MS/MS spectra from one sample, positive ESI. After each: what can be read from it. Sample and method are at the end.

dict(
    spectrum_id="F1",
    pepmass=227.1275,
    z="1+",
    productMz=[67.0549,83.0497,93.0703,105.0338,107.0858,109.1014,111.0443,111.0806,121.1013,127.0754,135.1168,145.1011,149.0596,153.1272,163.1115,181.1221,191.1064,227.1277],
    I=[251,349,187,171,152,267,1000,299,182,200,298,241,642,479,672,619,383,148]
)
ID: C12H19O4+; most likely C12H18O4 as [M+H]+. No structure assigned. Elutes at 3.2 min.
Possible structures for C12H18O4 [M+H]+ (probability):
- Senkyunolide N, CCCCC1OC(=O)C2=C1CCC(O)C2O: 0.15
- other: 0.85
Assigned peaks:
- 227.1277 = C12H19O4+ precursor
- 191.1064 = C12H15O2+ (loss of 2 H2O)
- 181.1221 = C11H17O2+ (loss of CH2O2)
- 163.1115 = C11H15O+ (loss of CH2O2 + H2O)
- 153.1272 = C10H17O+ (loss of C2H2O3)
- 149.0596 = C9H9O2+ (loss of C3H10O2)
- 145.1011 = C11H13+ (loss of CH6O4)
- 135.1168 = C10H15+ (loss of C2H4O4)
- 127.0754 = C7H11O2+
- 121.1013 = C9H13+
- 111.0806 = C7H11O+
- 111.0443 = C6H7O2+
- 109.1014 = C8H13+
- 107.0858 = C8H11+
- 105.0338 = C7H5O+
- 93.0703 = C7H9+
- 83.0497 = C5H7O+
- 67.0549 = C5H7+

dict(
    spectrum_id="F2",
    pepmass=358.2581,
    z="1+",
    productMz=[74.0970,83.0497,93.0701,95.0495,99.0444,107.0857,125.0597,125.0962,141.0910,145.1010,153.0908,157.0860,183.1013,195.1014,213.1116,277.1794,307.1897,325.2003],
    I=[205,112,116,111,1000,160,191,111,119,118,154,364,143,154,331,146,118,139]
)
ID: Ion formula C19H36NO5+; adduct and structure open. Elutes at 3.3 min.
Assigned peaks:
- 277.1794 = C17H25O3+ (loss of C2H11NO2)
- 213.1116 = C11H17O4+
- 195.1014 = C11H15O3+
- 183.1013 = C10H15O3+
- 157.0860 = C8H13O3+
- 153.0908 = C9H13O2+
- 145.1010 = C11H13+
- 141.0910 = C8H13O2+
- 125.0962 = C8H13O+
- 125.0597 = C7H9O2+
- 107.0857 = C8H11+
- 99.0444 = C5H7O2+
- 95.0495 = C6H7O+
- 93.0701 = C7H9+
- 83.0497 = C5H7O+

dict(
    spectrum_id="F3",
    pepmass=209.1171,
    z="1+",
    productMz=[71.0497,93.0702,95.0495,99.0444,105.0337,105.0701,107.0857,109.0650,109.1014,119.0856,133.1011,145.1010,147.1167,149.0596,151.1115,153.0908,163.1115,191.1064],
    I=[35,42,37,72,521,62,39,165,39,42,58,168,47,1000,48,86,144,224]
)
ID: Ion formula C12H17O3+; adduct and structure open. Elutes at 3.3 min.
Assigned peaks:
- 191.1064 = C12H15O2+ (loss of H2O)
- 163.1115 = C11H15O+ (loss of CH2O2)
- 153.0908 = C9H13O2+ (loss of C3H4O)
- 151.1115 = C10H15O+ (loss of C2H2O2)
- 149.0596 = C9H9O2+ (loss of C3H8O)
- 147.1167 = C11H15+ (loss of CH2O3)
- 145.1010 = C11H13+ (loss of CH2O2 + H2O)
- 133.1011 = C10H13+ (loss of C2H4O3)
- 119.0856 = C9H11+ (loss of C3H6O3)
- 109.0650 = C7H9O+
- 105.0701 = C8H9+
- 105.0337 = C7H5O+
- 99.0444 = C5H7O2+
- 93.0702 = C7H9+

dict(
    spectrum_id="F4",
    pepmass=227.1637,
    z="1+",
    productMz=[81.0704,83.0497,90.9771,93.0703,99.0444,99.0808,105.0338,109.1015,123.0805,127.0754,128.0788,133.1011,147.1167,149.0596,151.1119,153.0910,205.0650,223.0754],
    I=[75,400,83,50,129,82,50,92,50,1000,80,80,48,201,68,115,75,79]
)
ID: C13H23O3+; most likely C13H22O3 as [M+H]+. No structure assigned. Elutes at 3.4 min.
Assigned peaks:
- 153.0910 = C9H13O2+ (loss of C4H10O)
- 151.1119 = C10H15O+ (loss of C3H8O2)
- 147.1167 = C11H15+ (loss of C2H8O3)
- 133.1011 = C10H13+ (loss of C3H10O3)
- 127.0754 = C7H11O2+
- 123.0805 = C8H11O+
- 109.1015 = C8H13+
- 105.0338 = C7H5O+
- 99.0808 = C6H11O+
- 99.0444 = C5H7O2+
- 93.0703 = C7H9+
- 83.0497 = C5H7O+
- 81.0704 = C6H9+

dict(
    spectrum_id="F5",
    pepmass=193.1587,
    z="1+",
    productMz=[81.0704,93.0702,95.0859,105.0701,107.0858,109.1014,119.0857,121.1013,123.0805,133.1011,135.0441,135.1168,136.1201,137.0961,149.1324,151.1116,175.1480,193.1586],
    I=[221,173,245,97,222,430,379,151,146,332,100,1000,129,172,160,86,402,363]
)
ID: Ion formula C13H21O+; adduct and structure open. Elutes at 3.4 min.
Assigned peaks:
- 193.1586 = C13H21O+ precursor
- 175.1480 = C13H19+ (loss of H2O)
- 151.1116 = C10H15O+ (loss of C3H6)
- 149.1324 = C11H17+ (loss of C2H4O)
- 137.0961 = C9H13O+ (loss of C4H8)
- 135.1168 = C10H15+ (loss of C3H6O)
- 133.1011 = C10H13+ (loss of C3H8O)
- 123.0805 = C8H11O+ (loss of C5H10)
- 121.1013 = C9H13+ (loss of C4H8O)
- 119.0857 = C9H11+ (loss of C4H10O)
- 109.1014 = C8H13+ (loss of C5H8O)
- 107.0858 = C8H11+ (loss of C5H10O)
- 105.0701 = C8H9+ (loss of C5H12O)
- 95.0859 = C7H11+ (loss of C6H10O)
- 93.0702 = C7H9+
- 81.0704 = C6H9+

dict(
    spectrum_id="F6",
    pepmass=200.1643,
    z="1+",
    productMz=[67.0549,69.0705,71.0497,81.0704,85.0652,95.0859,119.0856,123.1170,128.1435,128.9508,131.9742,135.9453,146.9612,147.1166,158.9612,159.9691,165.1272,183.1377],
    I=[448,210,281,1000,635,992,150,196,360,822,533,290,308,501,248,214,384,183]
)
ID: Ion formula C11H22NO2+; adduct and structure open. Elutes at 3.5 min.
Assigned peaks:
- 183.1377 = C11H19O2+ (loss of NH3)
- 165.1272 = C11H17O+ (loss of H2O + NH3)
- 147.1166 = C11H15+ (loss of 2 H2O + NH3)
- 123.1170 = C9H15+ (loss of C2H7NO2)
- 119.0856 = C9H11+ (loss of C2H11NO2)
- 95.0859 = C7H11+
- 85.0652 = C5H9O+
- 81.0704 = C6H9+
- 71.0497 = C4H7O+
- 69.0705 = C5H9+
- 67.0549 = C5H7+

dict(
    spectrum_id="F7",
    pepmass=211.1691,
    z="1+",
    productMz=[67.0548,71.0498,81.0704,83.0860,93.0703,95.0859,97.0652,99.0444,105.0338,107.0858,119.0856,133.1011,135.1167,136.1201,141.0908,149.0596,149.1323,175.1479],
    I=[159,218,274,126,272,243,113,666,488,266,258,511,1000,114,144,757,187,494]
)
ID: C13H23O2+; most likely C13H22O2 as [M+H]+. No structure assigned. Elutes at 3.7 min.
Assigned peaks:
- 175.1479 = C13H19+ (loss of 2 H2O)
- 149.1323 = C11H17+ (loss of C2H6O2)
- 141.0908 = C8H13O2+ (loss of C5H10)
- 135.1167 = C10H15+ (loss of C3H8O2)
- 133.1011 = C10H13+ (loss of C3H10O2)
- 107.0858 = C8H11+
- 99.0444 = C5H7O2+
- 97.0652 = C6H9O+
- 95.0859 = C7H11+
- 93.0703 = C7H9+
- 83.0860 = C6H11+
- 81.0704 = C6H9+
- 71.0498 = C4H7O+
- 67.0548 = C5H7+

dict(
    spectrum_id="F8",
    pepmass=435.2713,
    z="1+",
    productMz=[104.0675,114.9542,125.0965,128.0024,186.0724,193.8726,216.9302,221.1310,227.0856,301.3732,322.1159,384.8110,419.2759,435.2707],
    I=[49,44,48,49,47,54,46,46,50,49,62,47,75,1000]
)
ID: Unassigned. Elutes at 3.7 min.

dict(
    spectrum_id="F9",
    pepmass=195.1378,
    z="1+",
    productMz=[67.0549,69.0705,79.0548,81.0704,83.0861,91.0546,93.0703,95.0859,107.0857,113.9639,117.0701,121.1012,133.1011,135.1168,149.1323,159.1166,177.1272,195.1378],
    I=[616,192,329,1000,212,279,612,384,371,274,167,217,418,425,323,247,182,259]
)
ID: Ion formula C12H19O2+; adduct and structure open. Elutes at 3.8 min.
Assigned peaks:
- 195.1378 = C12H19O2+ precursor
- 177.1272 = C12H17O+ (loss of H2O)
- 159.1166 = C12H15+ (loss of 2 H2O)
- 149.1323 = C11H17+ (loss of CH2O2)
- 135.1168 = C10H15+ (loss of C2H4O2)
- 133.1011 = C10H13+ (loss of C2H6O2)
- 121.1012 = C9H13+ (loss of C3H6O2)
- 117.0701 = C9H9+ (loss of C3H10O2)
- 107.0857 = C8H11+ (loss of C4H8O2)
- 95.0859 = C7H11+
- 93.0703 = C7H9+
- 91.0546 = C7H7+
- 83.0861 = C6H11+
- 81.0704 = C6H9+
- 79.0548 = C6H7+
- 69.0705 = C5H9+
- 67.0549 = C5H7+

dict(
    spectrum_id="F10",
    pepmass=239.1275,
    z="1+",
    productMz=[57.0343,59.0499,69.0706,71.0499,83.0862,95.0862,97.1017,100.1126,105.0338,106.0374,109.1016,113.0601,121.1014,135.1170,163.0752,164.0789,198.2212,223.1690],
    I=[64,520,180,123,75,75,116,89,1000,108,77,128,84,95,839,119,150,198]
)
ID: C13H19O4+; most likely C13H18O4 as [M+H]+. No structure assigned. Elutes at 4.1 min.
Assigned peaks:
- 163.0752 = C10H11O2+ (loss of C3H8O2)
- 135.1170 = C10H15+
- 121.1014 = C9H13+
- 113.0601 = C6H9O2+
- 109.1016 = C8H13+
- 105.0338 = C7H5O+
- 97.1017 = C7H13+
- 95.0862 = C7H11+
- 83.0862 = C6H11+
- 71.0499 = C4H7O+
- 69.0706 = C5H9+
- 59.0499 = C3H7O+
- 57.0343 = C3H5O+

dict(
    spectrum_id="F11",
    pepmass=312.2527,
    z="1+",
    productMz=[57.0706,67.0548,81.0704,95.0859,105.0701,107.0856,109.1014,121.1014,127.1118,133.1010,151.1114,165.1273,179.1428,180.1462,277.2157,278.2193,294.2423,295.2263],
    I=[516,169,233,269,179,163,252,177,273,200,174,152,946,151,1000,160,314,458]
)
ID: Ion formula C18H34NO3+; adduct and structure open. Elutes at 4.5 min.
Assigned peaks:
- 295.2263 = C18H31O3+ (loss of NH3)
- 294.2423 = C18H32NO2+ (loss of H2O)
- 277.2157 = C18H29O2+ (loss of H2O + NH3)
- 179.1428 = C12H19O+
- 165.1273 = C11H17O+
- 151.1114 = C10H15O+
- 133.1010 = C10H13+
- 127.1118 = C8H15O+
- 121.1014 = C9H13+
- 109.1014 = C8H13+
- 107.0856 = C8H11+
- 105.0701 = C8H9+
- 95.0859 = C7H11+
- 81.0704 = C6H9+
- 67.0548 = C5H7+
- 57.0706 = C4H9+

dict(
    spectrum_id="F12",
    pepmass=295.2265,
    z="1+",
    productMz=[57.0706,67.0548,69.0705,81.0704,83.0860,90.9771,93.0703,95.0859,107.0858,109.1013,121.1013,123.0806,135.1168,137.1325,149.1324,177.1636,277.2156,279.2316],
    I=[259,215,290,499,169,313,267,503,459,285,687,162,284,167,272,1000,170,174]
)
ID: Ion formula C18H31O3+; adduct and structure open. Elutes at 4.5 min.
Assigned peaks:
- 177.1636 = C13H21+
- 149.1324 = C11H17+
- 137.1325 = C10H17+
- 135.1168 = C10H15+
- 123.0806 = C8H11O+
- 121.1013 = C9H13+
- 109.1013 = C8H13+
- 107.0858 = C8H11+
- 95.0859 = C7H11+
- 93.0703 = C7H9+
- 83.0860 = C6H11+
- 81.0704 = C6H9+
- 69.0705 = C5H9+
- 67.0548 = C5H7+
- 57.0706 = C4H9+

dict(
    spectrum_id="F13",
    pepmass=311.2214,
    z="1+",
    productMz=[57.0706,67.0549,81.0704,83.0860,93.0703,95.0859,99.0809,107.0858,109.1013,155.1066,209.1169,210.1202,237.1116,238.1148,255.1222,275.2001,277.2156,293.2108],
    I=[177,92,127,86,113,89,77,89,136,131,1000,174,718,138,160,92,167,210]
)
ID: Ion formula C18H31O4+; adduct and structure open. Elutes at 4.5 min.
Assigned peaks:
- 293.2108 = C18H29O3+ (loss of H2O)
- 275.2001 = C18H27O2+ (loss of 2 H2O)
- 209.1169 = C12H17O3+
- 155.1066 = C9H15O2+
- 109.1013 = C8H13+
- 107.0858 = C8H11+
- 99.0809 = C6H11O+
- 95.0859 = C7H11+
- 93.0703 = C7H9+
- 83.0860 = C6H11+
- 81.0704 = C6H9+
- 67.0549 = C5H7+
- 57.0706 = C4H9+

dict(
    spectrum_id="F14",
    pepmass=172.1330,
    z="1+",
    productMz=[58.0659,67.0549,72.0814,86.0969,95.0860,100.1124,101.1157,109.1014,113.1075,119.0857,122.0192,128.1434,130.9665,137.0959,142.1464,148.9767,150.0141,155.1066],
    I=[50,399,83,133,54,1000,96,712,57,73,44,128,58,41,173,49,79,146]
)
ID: Ion formula C9H18NO2+; adduct and structure open. Elutes at 4.6 min.
Assigned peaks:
- 155.1066 = C9H15O2+ (loss of NH3)
- 137.0959 = C9H13O+ (loss of H2O + NH3)
- 119.0857 = C9H11+ (loss of 2 H2O + NH3)
- 109.1014 = C8H13+ (loss of CH5NO2)
- 95.0860 = C7H11+ (loss of C2H7NO2)
- 67.0549 = C5H7+

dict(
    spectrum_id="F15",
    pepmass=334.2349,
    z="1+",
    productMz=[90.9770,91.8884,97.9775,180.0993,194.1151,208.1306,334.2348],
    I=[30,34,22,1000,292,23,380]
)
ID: Ion formula C18H33NNaO3+; adduct and structure open. This ion alone may not settle the call. Elutes at 4.7 min.
Assigned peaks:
- 334.2348 = C18H33NNaO3+ precursor
- 194.1151 = C9H17NNaO2+
- 180.0993 = C8H15NNaO2+

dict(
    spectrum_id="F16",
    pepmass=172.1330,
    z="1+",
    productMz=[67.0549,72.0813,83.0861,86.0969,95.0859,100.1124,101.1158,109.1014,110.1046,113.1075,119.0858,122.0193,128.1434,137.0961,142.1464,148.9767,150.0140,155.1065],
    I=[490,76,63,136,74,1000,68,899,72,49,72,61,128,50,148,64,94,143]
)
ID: Ion formula C9H18NO2+; adduct and structure open. Elutes at 4.8 min.
Assigned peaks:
- 155.1065 = C9H15O2+ (loss of NH3)
- 137.0961 = C9H13O+ (loss of H2O + NH3)
- 119.0858 = C9H11+ (loss of 2 H2O + NH3)
- 109.1014 = C8H13+ (loss of CH5NO2)
- 95.0859 = C7H11+ (loss of C2H7NO2)
- 83.0861 = C6H11+ (loss of C3H7NO2)
- 67.0549 = C5H7+

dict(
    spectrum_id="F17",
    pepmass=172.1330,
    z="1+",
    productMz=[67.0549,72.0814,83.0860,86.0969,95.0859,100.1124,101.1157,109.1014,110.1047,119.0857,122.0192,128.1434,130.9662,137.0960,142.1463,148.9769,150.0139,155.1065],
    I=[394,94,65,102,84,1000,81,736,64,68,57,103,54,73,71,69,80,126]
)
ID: Ion formula C9H18NO2+; adduct and structure open. Elutes at 5.0 min.
Assigned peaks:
- 155.1065 = C9H15O2+ (loss of NH3)
- 137.0960 = C9H13O+ (loss of H2O + NH3)
- 119.0857 = C9H11+ (loss of 2 H2O + NH3)
- 109.1014 = C8H13+ (loss of CH5NO2)
- 95.0859 = C7H11+ (loss of C2H7NO2)
- 83.0860 = C6H11+ (loss of C3H7NO2)
- 67.0549 = C5H7+

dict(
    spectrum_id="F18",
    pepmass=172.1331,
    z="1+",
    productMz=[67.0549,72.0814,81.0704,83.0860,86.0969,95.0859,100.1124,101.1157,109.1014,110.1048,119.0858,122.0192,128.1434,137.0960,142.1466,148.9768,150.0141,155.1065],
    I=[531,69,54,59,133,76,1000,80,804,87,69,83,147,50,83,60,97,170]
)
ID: Ion formula C9H18NO2+; adduct and structure open. Elutes at 5.2 min.
Assigned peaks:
- 155.1065 = C9H15O2+ (loss of NH3)
- 137.0960 = C9H13O+ (loss of H2O + NH3)
- 119.0858 = C9H11+ (loss of 2 H2O + NH3)
- 109.1014 = C8H13+ (loss of CH5NO2)
- 95.0859 = C7H11+ (loss of C2H7NO2)
- 83.0860 = C6H11+ (loss of C3H7NO2)
- 81.0704 = C6H9+ (loss of C3H9NO2)
- 67.0549 = C5H7+

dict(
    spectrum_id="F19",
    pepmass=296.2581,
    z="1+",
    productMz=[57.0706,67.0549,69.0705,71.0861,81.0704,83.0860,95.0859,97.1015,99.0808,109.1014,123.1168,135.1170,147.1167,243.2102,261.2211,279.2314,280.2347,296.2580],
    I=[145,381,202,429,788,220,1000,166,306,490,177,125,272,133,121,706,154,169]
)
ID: Ion formula C18H34NO2+; adduct and structure open. Elutes at 5.2 min.
Assigned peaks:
- 296.2580 = C18H34NO2+ precursor
- 279.2314 = C18H31O2+ (loss of NH3)
- 261.2211 = C18H29O+ (loss of H2O + NH3)
- 243.2102 = C18H27+ (loss of 2 H2O + NH3)
- 147.1167 = C11H15+
- 135.1170 = C10H15+
- 123.1168 = C9H15+
- 109.1014 = C8H13+
- 99.0808 = C6H11O+
- 97.1015 = C7H13+
- 95.0859 = C7H11+
- 83.0860 = C6H11+
- 81.0704 = C6H9+
- 71.0861 = C5H11+
- 69.0705 = C5H9+
- 67.0549 = C5H7+
- 57.0706 = C4H9+

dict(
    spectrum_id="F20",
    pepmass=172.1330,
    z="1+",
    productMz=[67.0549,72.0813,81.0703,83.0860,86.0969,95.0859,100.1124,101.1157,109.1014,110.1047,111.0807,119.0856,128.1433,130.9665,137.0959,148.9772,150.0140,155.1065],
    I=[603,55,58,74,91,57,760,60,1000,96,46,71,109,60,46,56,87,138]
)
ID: Ion formula C9H18NO2+; adduct and structure open. Elutes at 5.4 min.
Assigned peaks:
- 155.1065 = C9H15O2+ (loss of NH3)
- 137.0959 = C9H13O+ (loss of H2O + NH3)
- 119.0856 = C9H11+ (loss of 2 H2O + NH3)
- 111.0807 = C7H11O+ (loss of C2H7NO)
- 109.1014 = C8H13+ (loss of CH5NO2)
- 95.0859 = C7H11+ (loss of C2H7NO2)
- 83.0860 = C6H11+ (loss of C3H7NO2)
- 81.0703 = C6H9+ (loss of C3H9NO2)
- 67.0549 = C5H7+

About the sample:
Organism: Homo sapiens
Instrument: Q Exactive
Study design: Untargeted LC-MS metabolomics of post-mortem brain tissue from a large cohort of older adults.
Material: brain tissue
Study: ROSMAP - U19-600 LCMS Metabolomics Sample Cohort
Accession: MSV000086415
